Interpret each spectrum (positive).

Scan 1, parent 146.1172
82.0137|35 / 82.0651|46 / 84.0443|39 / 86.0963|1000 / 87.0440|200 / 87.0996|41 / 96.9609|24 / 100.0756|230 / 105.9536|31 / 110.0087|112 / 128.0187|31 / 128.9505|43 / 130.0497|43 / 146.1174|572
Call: The ion is C7H16NO2+. Confidence 1.00. Eluted at 1.3 min.
Assigned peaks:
  146.1174 precursor
  100.0756 C5H10NO+ (loss of C2H6O)
  87.0440 C4H7O2+ (loss of C3H9N)
  86.0963 C5H12N+ (loss of C2H4O2)
  82.0651 C5H8N+ (loss of C2H8O2)

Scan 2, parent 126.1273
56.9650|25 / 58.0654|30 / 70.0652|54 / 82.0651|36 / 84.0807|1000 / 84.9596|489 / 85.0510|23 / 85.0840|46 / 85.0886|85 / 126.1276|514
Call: The ion is C8H16N+. Confidence 0.96. Eluted at 1.2 min.
Candidates, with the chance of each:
  dimethyl-bis(prop-2-enyl)azanium, C=CC[N+](C)(C)CC=C as [M]+ 0.22
  1-methyl-1-prop-2-enylpyrrolidin-1-ium, C=CC[N+]1(C)CCCC1 as [M]+ 0.09
  1-prop-2-enylpiperidine, C=CCN1CCCCC1 as [M+H]+ 0.04
  other 0.65
Assigned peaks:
  126.1276 precursor
  84.0807 C5H10N+ (loss of C3H6)
  70.0652 C4H8N+ (loss of C4H8)

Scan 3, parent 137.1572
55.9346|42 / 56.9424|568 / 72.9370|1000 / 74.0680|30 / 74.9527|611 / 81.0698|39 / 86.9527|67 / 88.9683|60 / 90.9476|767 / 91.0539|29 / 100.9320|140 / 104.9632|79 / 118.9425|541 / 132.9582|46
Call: Unassigned. Eluted at 0.8 min.

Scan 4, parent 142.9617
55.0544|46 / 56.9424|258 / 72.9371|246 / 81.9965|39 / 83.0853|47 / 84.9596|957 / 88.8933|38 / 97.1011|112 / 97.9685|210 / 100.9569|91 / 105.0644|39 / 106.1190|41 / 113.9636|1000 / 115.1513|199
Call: Not annotated. Eluted at 0.7 min.

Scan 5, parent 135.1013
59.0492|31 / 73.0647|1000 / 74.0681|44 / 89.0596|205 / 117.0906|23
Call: The ion is C6H15O3+. Confidence 1.00. Eluted at 0.2 min.
Assigned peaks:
  89.0596 C4H9O2+ (loss of C2H6O)
  73.0647 C4H9O+ (loss of C2H6O2)

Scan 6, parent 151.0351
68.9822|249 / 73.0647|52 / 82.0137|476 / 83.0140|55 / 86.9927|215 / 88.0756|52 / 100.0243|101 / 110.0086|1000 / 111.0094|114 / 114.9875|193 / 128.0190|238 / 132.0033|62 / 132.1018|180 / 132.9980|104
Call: Not annotated. Eluted at 1.2 min.

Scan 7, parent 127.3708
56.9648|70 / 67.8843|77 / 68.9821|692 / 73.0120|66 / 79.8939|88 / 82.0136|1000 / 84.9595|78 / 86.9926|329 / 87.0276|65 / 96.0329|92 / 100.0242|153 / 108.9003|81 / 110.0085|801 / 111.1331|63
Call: Unknown. Eluted at 0.9 min.

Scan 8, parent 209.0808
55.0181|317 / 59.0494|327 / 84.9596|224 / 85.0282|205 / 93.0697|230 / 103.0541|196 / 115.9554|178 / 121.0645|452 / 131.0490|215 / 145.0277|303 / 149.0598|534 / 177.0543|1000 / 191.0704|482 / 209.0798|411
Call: The ion is C11H13O4+. Class: Phenols. Confidence 1.00. Eluted at 1.4 min.
Assigned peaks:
  209.0798 precursor
  191.0704 C11H11O3+ (loss of H2O)
  177.0543 C10H9O3+ (loss of CH4O)
  149.0598 C9H9O2+ (loss of C2H4O2)
  145.0277 C9H5O2+ (loss of C2H8O2)
  131.0490 C9H7O+ (loss of C2H6O3)
  121.0645 C8H9O+ (loss of C3H4O3)
  103.0541 C8H7+
  93.0697 C7H9+
  85.0282 C4H5O2+
  59.0494 C3H7O+
  55.0181 C3H3O+

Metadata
The study covers: Aspergillaceae sp., Meruliaceae sp.
Instrument: Q Exactive Plus
Extract: 50/50 methanol/water
Material: unwetted wood shavings
Project: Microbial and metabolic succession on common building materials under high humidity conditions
Tags: metabolomics, built environment, wood
Repository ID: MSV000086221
